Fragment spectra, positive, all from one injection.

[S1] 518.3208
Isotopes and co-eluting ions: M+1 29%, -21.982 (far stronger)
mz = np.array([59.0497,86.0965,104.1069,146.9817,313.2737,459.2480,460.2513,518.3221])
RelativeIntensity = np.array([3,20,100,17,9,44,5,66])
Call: Lipid LPC 16:0 (C24H50NO7P, [M+Na]+), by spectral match. The spectrum gives chain length, not branching or attachment site. Belongs to lysophosphatidylcholine. Retention time: 801 s. Energy setting: 30.
Fragment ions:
  86.0965 C5H12N+
  104.1069 C5H14NO+
  146.9817 C2H5NaO4P+
  313.2737 C19H37O3+
  459.2480 C21H41NaO7P+ loss of C3H9N
  518.3221 C24H50NNaO7P+ precursor

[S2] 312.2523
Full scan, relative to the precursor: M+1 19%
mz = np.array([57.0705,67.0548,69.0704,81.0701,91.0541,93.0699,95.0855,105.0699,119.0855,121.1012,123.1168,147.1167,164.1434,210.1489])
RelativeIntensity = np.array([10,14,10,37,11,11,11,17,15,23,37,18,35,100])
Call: Ion formula C18H34NO3+; adduct and structure open. (p = 0.97). Retention time: 803 s. Energy setting: 30.
Fragment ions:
  57.0705 C4H9+
  67.0548 C5H7+
  69.0704 C5H9+
  81.0701 C6H9+
  91.0541 C7H7+
  93.0699 C7H9+
  95.0855 C7H11+
  105.0699 C8H9+
  119.0855 C9H11+
  121.1012 C9H13+
  123.1168 C9H15+
  147.1167 C11H15+
  164.1434 C11H18N+
  210.1489 C12H20NO2+

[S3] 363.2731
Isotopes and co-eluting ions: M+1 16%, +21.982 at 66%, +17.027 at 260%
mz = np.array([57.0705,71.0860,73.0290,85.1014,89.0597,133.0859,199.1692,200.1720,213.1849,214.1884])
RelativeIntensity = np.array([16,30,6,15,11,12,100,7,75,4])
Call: C19H39O6+; most likely C19H38O6 as [M+H]+. No structure assigned. Class: Fatty Acyls. (p = 0.91). Retention time: 803 s. Energy setting: 30.
Fragment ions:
  57.0705 C4H9+
  71.0860 C5H11+
  73.0290 C3H5O2+
  85.1014 C6H13+
  89.0597 C4H9O2+
  133.0859 C6H13O3+
  199.1692 C12H23O2+
  213.1849 C13H25O2+

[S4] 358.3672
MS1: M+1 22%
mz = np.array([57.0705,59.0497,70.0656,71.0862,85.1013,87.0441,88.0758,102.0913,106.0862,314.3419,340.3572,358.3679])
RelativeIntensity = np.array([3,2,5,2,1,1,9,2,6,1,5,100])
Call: Ion formula C22H48NO2+; adduct and structure open. (p = 1.00). Retention time: 803 s. Energy setting: 30.
Fragment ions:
  57.0705 C4H9+
  59.0497 C3H7O+
  71.0862 C5H11+
  85.1013 C6H13+
  87.0441 C4H7O2+
  314.3419 C20H44NO+ loss of C2H4O
  340.3572 C22H46NO+ loss of H2O
  358.3679 C22H48NO2+ precursor

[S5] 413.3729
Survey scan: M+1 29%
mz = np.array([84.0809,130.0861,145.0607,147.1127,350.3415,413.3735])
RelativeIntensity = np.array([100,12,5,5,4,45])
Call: [M+H]+, C24H48N2O3, CCCCCCCCCCCCCCCCCC(=O)NC(CCCCN)C(=O)O, Lys-C18:0 [level 2] The spectrum does not place double bonds or branches. Retention time: 805 s. Energy setting: 30.
Fragment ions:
  84.0809 C5H10N+
  130.0861 C6H12NO2+
  147.1127 C6H15N2O2+
  413.3735 C24H49N2O3+ precursor

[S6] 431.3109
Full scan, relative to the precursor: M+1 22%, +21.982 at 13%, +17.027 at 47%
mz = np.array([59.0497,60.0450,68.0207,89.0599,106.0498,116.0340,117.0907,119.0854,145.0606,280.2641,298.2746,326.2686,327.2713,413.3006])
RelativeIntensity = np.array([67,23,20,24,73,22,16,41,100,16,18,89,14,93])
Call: C22H43N2O6+; most likely C22H42N2O6 as [M+H]+. No structure assigned. (p = 0.94). Retention time: 806 s. Energy setting: 30.
Fragment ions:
  59.0497 C3H7O+
  60.0450 C2H6NO+
  106.0498 C3H8NO3+
  116.0340 C4H6NO3+
  117.0907 C6H13O2+
  119.0854 C9H11+
  145.0606 C5H9N2O3+
  280.2641 C18H34NO+
  298.2746 C18H36NO2+
  326.2686 C19H36NO3+
  413.3006 C22H41N2O5+ loss of H2O
Chance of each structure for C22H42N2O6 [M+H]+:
  N-3-hydroxy-13-methyl-hexadecanoyl glycyl-serine, CC(C)CCCCCCCCCCCC(O)CC(=O)NCC(=O)NC(CO)C(=O)O, p=0.30
  CCCCCCCCCCCCCCC(O)CC(=O)NCC(=O)NC(CO)C(=O)O (in silico), p=0.03
  CCCC(C)CCCCCCCCCC(O)CC(=O)NCC(=O)NC(CO)C(=O)O, p=0.03
  other, p=0.64

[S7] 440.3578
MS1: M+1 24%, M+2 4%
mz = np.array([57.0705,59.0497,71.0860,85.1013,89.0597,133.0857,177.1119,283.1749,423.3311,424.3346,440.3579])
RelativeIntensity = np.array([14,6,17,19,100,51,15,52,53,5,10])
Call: C22H50NO7+; most likely C22H46O7 as [M+NH4]+. No structure assigned. (p = 0.98). Retention time: 810 s. Energy setting: 30.
Fragment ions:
  57.0705 C4H9+
  59.0497 C3H7O+
  71.0860 C5H11+
  85.1013 C6H13+
  89.0597 C4H9O2+
  133.0857 C6H13O3+
  177.1119 C8H17O4+
  283.1749 C12H27O7+
  423.3311 C22H47O7+ loss of NH3
  440.3579 C22H50NO7+ precursor
Chance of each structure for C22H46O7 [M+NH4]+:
  CCCCCCCCCCOCCOCCOCCOCCOCCOCCO, p=0.45
  CC(C)CCCCCCCOCCOCCOCCOCCOCCOCCO, p=0.06
  other, p=0.49

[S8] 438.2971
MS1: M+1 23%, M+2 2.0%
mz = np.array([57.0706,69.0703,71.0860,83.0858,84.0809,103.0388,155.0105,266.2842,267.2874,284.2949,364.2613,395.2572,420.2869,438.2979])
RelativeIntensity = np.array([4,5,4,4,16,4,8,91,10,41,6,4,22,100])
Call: Tentative: LPE O-16:1 (C21H44NO6P, [M+H]+). The chain is known only by its carbons and double bonds. Compound class: ether lysophosphatidylethanolamine. Retention time: 811 s. Energy setting: 30.
Fragment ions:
  83.0858 C6H11+
  84.0809 C5H10N+
  155.0105 C3H8O5P+
  266.2842 C18H36N+
  284.2949 C18H38NO+
  364.2613 C18H39NO4P+ loss of C3H6O2
  420.2869 C21H43NO5P+ loss of H2O
  438.2979 C21H45NO6P+ precursor

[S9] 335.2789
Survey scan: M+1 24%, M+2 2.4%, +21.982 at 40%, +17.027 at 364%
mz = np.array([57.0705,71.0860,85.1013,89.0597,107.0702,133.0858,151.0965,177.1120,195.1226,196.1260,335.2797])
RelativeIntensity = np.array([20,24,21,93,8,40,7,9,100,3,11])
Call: Ion formula C18H39O5+; adduct and structure open. Class: Organooxygen compounds. (p = 1.00). Retention time: 812 s. Energy setting: 30.
Fragment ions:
  57.0705 C4H9+
  71.0860 C5H11+
  85.1013 C6H13+
  107.0702 C4H11O3+
  151.0965 C6H15O4+
  195.1226 C8H19O5+
  335.2797 C18H39O5+ precursor

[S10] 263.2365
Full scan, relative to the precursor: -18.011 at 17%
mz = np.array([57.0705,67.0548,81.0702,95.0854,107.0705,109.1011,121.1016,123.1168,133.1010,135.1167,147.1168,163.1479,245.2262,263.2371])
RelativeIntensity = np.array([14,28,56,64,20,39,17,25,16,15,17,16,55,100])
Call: Ion formula C18H31O+; adduct and structure open. Class: Fatty Acyls. (p = 1.00). Retention time: 817 s. Energy setting: 30.
Fragment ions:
  57.0705 C4H9+
  67.0548 C5H7+
  81.0702 C6H9+
  95.0854 C7H11+
  109.1011 C8H13+
  121.1016 C9H13+
  123.1168 C9H15+
  133.1010 C10H13+
  135.1167 C10H15+
  147.1168 C11H15+
  163.1479 C12H19+
  245.2262 C18H29+ loss of H2O
  263.2371 C18H31O+ precursor

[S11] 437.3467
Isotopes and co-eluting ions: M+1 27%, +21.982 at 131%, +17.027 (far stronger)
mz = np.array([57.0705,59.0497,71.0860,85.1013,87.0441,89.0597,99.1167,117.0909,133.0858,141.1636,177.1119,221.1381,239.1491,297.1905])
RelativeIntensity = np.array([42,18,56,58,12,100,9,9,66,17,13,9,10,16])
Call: Ion formula C23H49O7+; adduct and structure open. Class: Organooxygen compounds. (p = 1.00). Retention time: 828 s. Energy setting: 30.
Fragment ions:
  57.0705 C4H9+
  59.0497 C3H7O+
  71.0860 C5H11+
  85.1013 C6H13+
  87.0441 C4H7O2+
  89.0597 C4H9O2+
  99.1167 C7H15+
  117.0909 C6H13O2+
  133.0858 C6H13O3+
  141.1636 C10H21+
  177.1119 C8H17O4+
  221.1381 C10H21O5+
  239.1491 C10H23O6+
  297.1905 C13H29O7+

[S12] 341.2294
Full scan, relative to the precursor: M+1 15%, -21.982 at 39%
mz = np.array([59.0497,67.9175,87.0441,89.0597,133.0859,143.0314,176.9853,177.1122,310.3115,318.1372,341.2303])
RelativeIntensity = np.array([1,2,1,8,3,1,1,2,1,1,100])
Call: C17H34NaO5+; most likely C17H34O5 as [M+Na]+. No structure assigned. Another ion of the same compound would help confirm this. (p = 0.92). Retention time: 830 s. Energy setting: 30.
Fragment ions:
  59.0497 C3H7O+
  87.0441 C4H7O2+
  143.0314 C4H8NaO4+
  341.2303 C17H34NaO5+ precursor

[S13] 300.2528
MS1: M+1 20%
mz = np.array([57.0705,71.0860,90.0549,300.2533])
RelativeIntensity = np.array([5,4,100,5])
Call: [M+H]+, C17H33NO3, CCCCCCCCCCCCCC(=O)NC(C)C(=O)O, Ala-C14:0 [level 2] Chain, branch and double-bond positions are not determined. Retention time: 835 s. Energy setting: 30.
Fragment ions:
  57.0705 C4H9+
  71.0860 C5H11+
  90.0549 C3H8NO2+
  300.2533 C17H34NO3+ precursor

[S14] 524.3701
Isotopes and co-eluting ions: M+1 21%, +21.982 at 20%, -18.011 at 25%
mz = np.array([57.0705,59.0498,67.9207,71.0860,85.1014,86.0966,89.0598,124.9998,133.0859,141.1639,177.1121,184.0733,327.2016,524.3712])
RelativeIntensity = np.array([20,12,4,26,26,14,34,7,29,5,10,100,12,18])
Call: Ion formula C26H55NO7P+; adduct and structure open. Class: Glycerophospholipids. (p = 1.00). Retention time: 839 s. Energy setting: 30.
Fragment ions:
  57.0705 C4H9+
  59.0498 C3H7O+
  71.0860 C5H11+
  85.1014 C6H13+
  86.0966 C5H12N+
  124.9998 C2H6O4P+
  141.1639 C10H21+
  184.0733 C5H15NO4P+
  524.3712 C26H55NO7P+ precursor

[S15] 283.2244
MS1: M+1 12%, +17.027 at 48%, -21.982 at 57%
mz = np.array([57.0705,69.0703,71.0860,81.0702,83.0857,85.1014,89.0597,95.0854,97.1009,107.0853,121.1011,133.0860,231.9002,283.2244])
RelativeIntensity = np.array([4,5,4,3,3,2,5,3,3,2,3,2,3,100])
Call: C15H32NaO3+; most likely C15H32O3 as [M+Na]+. No structure assigned. Class: Organooxygen compounds. Another ion of the same compound would help confirm this. (p = 0.90). Retention time: 843 s. Energy setting: 30.
Fragment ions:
  57.0705 C4H9+
  69.0703 C5H9+
  71.0860 C5H11+
  81.0702 C6H9+
  83.0857 C6H11+
  85.1014 C6H13+
  95.0854 C7H11+
  97.1009 C7H13+
  107.0853 C8H11+
  121.1011 C9H13+
  283.2244 C15H32NaO3+ precursor

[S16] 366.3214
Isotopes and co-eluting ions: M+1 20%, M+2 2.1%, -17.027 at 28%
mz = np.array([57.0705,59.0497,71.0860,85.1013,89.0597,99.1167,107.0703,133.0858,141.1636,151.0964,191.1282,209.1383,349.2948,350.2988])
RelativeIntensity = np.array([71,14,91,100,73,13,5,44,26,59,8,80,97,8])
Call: C19H44NO5+; most likely C19H40O5 as [M+NH4]+. No structure assigned. Class: Organooxygen compounds. (p = 0.91). Retention time: 844 s. Energy setting: 30.
Fragment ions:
  57.0705 C4H9+
  59.0497 C3H7O+
  71.0860 C5H11+
  85.1013 C6H13+
  99.1167 C7H15+
  107.0703 C4H11O3+
  141.1636 C10H21+
  151.0964 C6H15O4+
  191.1282 C9H19O4+
  209.1383 C9H21O5+
  349.2948 C19H41O5+ loss of NH3

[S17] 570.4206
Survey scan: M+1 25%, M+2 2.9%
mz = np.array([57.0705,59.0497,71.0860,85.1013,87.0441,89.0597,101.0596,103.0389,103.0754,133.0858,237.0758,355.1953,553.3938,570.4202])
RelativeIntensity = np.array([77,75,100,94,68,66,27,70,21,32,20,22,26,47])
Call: C28H60NO10+; most likely C28H56O10 as [M+NH4]+. No structure assigned. Class: Carboxylic acids and derivatives. (p = 0.93). Retention time: 846 s. Energy setting: 30.
Fragment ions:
  57.0705 C4H9+
  59.0497 C3H7O+
  71.0860 C5H11+
  85.1013 C6H13+
  87.0441 C4H7O2+
  89.0597 C4H9O2+
  101.0596 C5H9O2+
  103.0389 C4H7O3+
  103.0754 C5H11O2+
  133.0858 C6H13O3+
  237.0758 C12H13O5+
  355.1953 C15H31O9+
  553.3938 C28H57O10+ loss of NH3
  570.4202 C28H60NO10+ precursor

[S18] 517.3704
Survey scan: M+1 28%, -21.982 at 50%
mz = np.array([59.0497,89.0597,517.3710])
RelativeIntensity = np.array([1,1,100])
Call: C26H54NaO8+; most likely C26H54O8 as [M+Na]+. No structure assigned. Class: Organooxygen compounds. Another ion of the same compound would help confirm this. (p = 0.92). Retention time: 848 s. Energy setting: 30.
Fragment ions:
  59.0497 C3H7O+
  89.0597 C4H9O2+
  517.3710 C26H54NaO8+ precursor

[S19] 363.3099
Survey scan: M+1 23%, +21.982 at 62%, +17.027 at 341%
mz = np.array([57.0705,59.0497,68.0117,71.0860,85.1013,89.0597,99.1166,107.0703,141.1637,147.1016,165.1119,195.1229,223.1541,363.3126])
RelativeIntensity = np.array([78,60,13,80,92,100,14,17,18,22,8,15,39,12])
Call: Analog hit: Triethylene Glycol Monododecyl Ether | CCCCCCCCCCCCOCCOCCOCCO | [M+H]+ | delta +44.0262 | +C2H4O. Formula C20H42O5, [M+H]+. The formula is firmer than the structure. Retention time: 856 s. Energy setting: 30.
Fragment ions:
  57.0705 C4H9+
  71.0860 C5H11+
  85.1013 C6H13+
  99.1166 C7H15+
  107.0703 C4H11O3+
  195.1229 C8H19O5+
  363.3126 C20H43O5+ precursor

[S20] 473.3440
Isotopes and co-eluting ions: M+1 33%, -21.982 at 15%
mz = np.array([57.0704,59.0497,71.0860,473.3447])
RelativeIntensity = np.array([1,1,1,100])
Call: C24H50NaO7+; most likely C24H50O7 as [M+Na]+. No structure assigned. Class: Organooxygen compounds. Another ion of the same compound would help confirm this. (p = 0.90). Retention time: 865 s. Energy setting: 30.
Fragment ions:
  57.0704 C4H9+
  59.0497 C3H7O+
  71.0860 C5H11+
  473.3447 C24H50NaO7+ precursor

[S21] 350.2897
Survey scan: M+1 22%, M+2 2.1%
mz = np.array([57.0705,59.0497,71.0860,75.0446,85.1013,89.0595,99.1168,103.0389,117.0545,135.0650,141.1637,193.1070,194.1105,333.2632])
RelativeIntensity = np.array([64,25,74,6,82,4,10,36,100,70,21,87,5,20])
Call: Best ion formula, uncertain: C18H40NO5+. (p = 0.74). Retention time: 877 s. Energy setting: 30.
Fragment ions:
  57.0705 C4H9+
  59.0497 C3H7O+
  71.0860 C5H11+
  75.0446 C3H7O2+
  85.1013 C6H13+
  99.1168 C7H15+
  103.0389 C4H7O3+
  117.0545 C5H9O3+
  135.0650 C5H11O4+
  141.1637 C10H21+
  193.1070 C8H17O5+
  333.2632 C18H37O5+ loss of NH3

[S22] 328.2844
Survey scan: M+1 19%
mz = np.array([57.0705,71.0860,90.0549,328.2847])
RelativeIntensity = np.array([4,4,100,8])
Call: Putatively Ala-C16:0 (C19H37NO3, [M+H]+): CCCCCCCCCCCCCCCC(=O)NC(C)C(=O)O Chain isomers are possible. Retention time: 879 s. Energy setting: 30.
Fragment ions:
  57.0705 C4H9+
  71.0860 C5H11+
  90.0549 C3H8NO2+
  328.2847 C19H38NO3+ precursor

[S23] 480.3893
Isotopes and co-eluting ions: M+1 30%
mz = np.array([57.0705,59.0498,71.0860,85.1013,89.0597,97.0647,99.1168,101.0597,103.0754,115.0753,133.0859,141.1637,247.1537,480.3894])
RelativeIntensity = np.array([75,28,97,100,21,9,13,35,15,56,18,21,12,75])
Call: C25H54NO7+; most likely C25H50O7 as [M+NH4]+. No structure assigned. (p = 0.74). Retention time: 881 s. Energy setting: 30.
Fragment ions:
  57.0705 C4H9+
  59.0498 C3H7O+
  71.0860 C5H11+
  85.1013 C6H13+
  97.0647 C6H9O+
  99.1168 C7H15+
  101.0597 C5H9O2+
  103.0754 C5H11O2+
  115.0753 C6H11O2+
  141.1637 C10H21+
  247.1537 C12H23O5+
  480.3894 C25H54NO7+ precursor

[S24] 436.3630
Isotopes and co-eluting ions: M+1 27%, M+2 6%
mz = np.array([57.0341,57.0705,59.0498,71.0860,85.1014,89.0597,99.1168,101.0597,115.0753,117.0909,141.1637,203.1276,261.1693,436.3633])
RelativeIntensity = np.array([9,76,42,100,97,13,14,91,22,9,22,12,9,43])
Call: C23H50NO6+; most likely C23H46O6 as [M+NH4]+. No structure assigned. (p = 0.81). Retention time: 885 s. Energy setting: 30.
Fragment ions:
  57.0341 C3H5O+
  57.0705 C4H9+
  59.0498 C3H7O+
  71.0860 C5H11+
  85.1014 C6H13+
  99.1168 C7H15+
  101.0597 C5H9O2+
  115.0753 C6H11O2+
  117.0909 C6H13O2+
  141.1637 C10H21+
  203.1276 C10H19O4+
  436.3633 C23H50NO6+ precursor

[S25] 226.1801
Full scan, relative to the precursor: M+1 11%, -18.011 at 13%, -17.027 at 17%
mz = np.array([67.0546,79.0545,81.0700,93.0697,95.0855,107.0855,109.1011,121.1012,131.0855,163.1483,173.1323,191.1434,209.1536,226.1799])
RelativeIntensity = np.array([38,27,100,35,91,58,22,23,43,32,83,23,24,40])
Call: Ion formula C13H24NO2+; adduct and structure open. (p = 1.00). Retention time: 903 s. Energy setting: 30.
Fragment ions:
  67.0546 C5H7+
  79.0545 C6H7+
  81.0700 C6H9+
  93.0697 C7H9+
  95.0855 C7H11+
  107.0855 C8H11+
  109.1011 C8H13+
  121.1012 C9H13+
  131.0855 C10H11+ loss of C3H13NO2
  163.1483 C12H19+ loss of CH5NO2
  173.1323 C13H17+ loss of 2 H2O + NH3
  191.1434 C13H19O+ loss of H2O + NH3
  209.1536 C13H21O2+ loss of NH3
  226.1799 C13H24NO2+ precursor

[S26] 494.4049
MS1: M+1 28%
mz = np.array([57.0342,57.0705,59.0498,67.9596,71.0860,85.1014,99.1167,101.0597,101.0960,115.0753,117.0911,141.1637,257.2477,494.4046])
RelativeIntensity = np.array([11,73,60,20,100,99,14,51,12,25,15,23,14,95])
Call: C26H56NO7+; most likely C26H52O7 as [M+NH4]+. No structure assigned. (p = 0.83). Retention time: 905 s. Energy setting: 30.
Fragment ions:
  57.0342 C3H5O+
  57.0705 C4H9+
  59.0498 C3H7O+
  71.0860 C5H11+
  85.1014 C6H13+
  99.1167 C7H15+
  101.0597 C5H9O2+
  101.0960 C6H13O+
  115.0753 C6H11O2+
  117.0911 C6H13O2+
  141.1637 C10H21+
  257.2477 C16H33O2+
  494.4046 C26H56NO7+ precursor

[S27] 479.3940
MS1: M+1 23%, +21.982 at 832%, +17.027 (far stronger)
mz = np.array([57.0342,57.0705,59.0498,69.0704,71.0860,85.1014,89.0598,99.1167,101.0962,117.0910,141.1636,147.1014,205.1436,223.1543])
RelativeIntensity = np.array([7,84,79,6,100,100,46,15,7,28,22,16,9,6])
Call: C26H55O7+; most likely C26H54O7 as [M+H]+. No structure assigned. Class: Organooxygen compounds. (p = 0.96). Retention time: 905 s. Energy setting: 30.
Fragment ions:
  57.0342 C3H5O+
  57.0705 C4H9+
  59.0498 C3H7O+
  69.0704 C5H9+
  71.0860 C5H11+
  85.1014 C6H13+
  99.1167 C7H15+
  101.0962 C6H13O+
  117.0910 C6H13O2+
  141.1636 C10H21+
  147.1014 C7H15O3+
  205.1436 C10H21O4+
  223.1543 C10H23O5+
Chance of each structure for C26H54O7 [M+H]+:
  CCCCCCCCCCOCC(C)OCC(C)OCC(C)OCC(C)OCCOCCO (in silico), p=0.15
  other, p=0.85

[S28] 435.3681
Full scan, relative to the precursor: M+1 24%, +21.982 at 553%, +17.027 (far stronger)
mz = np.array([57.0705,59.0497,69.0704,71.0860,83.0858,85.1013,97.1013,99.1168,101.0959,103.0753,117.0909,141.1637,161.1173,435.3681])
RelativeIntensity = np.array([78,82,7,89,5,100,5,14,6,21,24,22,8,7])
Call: C24H51O6+; most likely C24H50O6 as [M+H]+. No structure assigned. Class: Organooxygen compounds. (p = 0.97). Retention time: 907 s. Energy setting: 30.
Fragment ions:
  57.0705 C4H9+
  59.0497 C3H7O+
  69.0704 C5H9+
  71.0860 C5H11+
  83.0858 C6H11+
  85.1013 C6H13+
  97.1013 C7H13+
  99.1168 C7H15+
  101.0959 C6H13O+
  103.0753 C5H11O2+
  117.0909 C6H13O2+
  141.1637 C10H21+
  161.1173 C8H17O3+
  435.3681 C24H51O6+ precursor

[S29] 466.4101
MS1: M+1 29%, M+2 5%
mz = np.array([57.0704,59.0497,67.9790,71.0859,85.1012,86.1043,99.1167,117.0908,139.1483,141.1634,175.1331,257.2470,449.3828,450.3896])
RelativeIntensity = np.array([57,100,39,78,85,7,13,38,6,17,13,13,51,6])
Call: C25H56NO6+; most likely C25H52O6 as [M+NH4]+. No structure assigned. Class: Organooxygen compounds. (p = 0.97). Retention time: 936 s. Energy setting: 30.
Fragment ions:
  57.0704 C4H9+
  59.0497 C3H7O+
  71.0859 C5H11+
  85.1012 C6H13+
  99.1167 C7H15+
  117.0908 C6H13O2+
  139.1483 C10H19+
  141.1634 C10H21+
  175.1331 C9H19O3+
  449.3828 C25H53O6+ loss of NH3
Chance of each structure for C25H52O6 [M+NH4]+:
  CCCCCCCCCCOC(C)COC(C)COC(C)COC(C)COC(C)CO, p=0.17
  CCCCCCCCCCOCC(C)OCC(C)OCC(C)OCC(C)OCC(C)O (in silico), p=0.16
  other, p=0.67

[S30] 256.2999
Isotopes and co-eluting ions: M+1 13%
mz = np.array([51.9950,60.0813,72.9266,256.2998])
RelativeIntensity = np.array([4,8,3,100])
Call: Ion formula C17H38N+; adduct and structure open. Class: Organonitrogen compounds. (p = 0.95). Retention time: 955 s. Energy setting: 30.
Fragment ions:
  60.0813 C3H10N+
  256.2998 C17H38N+ precursor

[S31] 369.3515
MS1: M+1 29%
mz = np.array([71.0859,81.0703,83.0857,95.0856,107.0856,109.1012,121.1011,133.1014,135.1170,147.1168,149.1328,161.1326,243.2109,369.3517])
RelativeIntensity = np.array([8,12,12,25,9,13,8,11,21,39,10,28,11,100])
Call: Ion formula C27H45+; adduct and structure open. Class: Steroids and steroid derivatives. (p = 1.00). Retention time: 1047 s. Energy setting: 30.
Fragment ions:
  71.0859 C5H11+
  81.0703 C6H9+
  83.0857 C6H11+
  95.0856 C7H11+
  107.0856 C8H11+
  109.1012 C8H13+
  121.1011 C9H13+
  133.1014 C10H13+
  135.1170 C10H15+
  147.1168 C11H15+
  149.1328 C11H17+
  161.1326 C12H17+
  243.2109 C18H27+
  369.3517 C27H45+ precursor

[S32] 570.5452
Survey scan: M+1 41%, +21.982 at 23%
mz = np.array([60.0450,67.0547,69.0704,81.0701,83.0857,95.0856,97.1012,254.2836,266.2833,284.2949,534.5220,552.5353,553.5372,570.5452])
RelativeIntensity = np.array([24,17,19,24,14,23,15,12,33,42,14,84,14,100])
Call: C35H72NO4+; most likely C35H71NO4 as [M+H]+. No structure assigned. Class: Sphingolipids. (p = 0.96). Retention time: 1049 s. Energy setting: 30.
Fragment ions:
  60.0450 C2H6NO+
  67.0547 C5H7+
  69.0704 C5H9+
  81.0701 C6H9+
  83.0857 C6H11+
  95.0856 C7H11+
  97.1012 C7H13+
  254.2836 C17H36N+
  266.2833 C18H36N+
  284.2949 C18H38NO+
  534.5220 C35H68NO2+ loss of 2 H2O
  552.5353 C35H70NO3+ loss of H2O
  570.5452 C35H72NO4+ precursor

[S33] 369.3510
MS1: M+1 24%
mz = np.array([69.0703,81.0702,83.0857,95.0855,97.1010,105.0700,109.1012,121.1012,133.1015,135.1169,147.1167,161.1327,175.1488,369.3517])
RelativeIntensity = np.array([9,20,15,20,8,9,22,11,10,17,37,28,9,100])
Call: Ion formula C27H45+; adduct and structure open. Class: Steroids and steroid derivatives. (p = 1.00). Retention time: 1091 s. Energy setting: 30.
Fragment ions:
  69.0703 C5H9+
  81.0702 C6H9+
  83.0857 C6H11+
  95.0855 C7H11+
  97.1010 C7H13+
  105.0700 C8H9+
  109.1012 C8H13+
  121.1012 C9H13+
  133.1015 C10H13+
  135.1169 C10H15+
  147.1167 C11H15+
  161.1327 C12H17+
  175.1488 C13H19+
  369.3517 C27H45+ precursor

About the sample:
Mass spectrometer: Thermo Scientific Q Exactive Plus
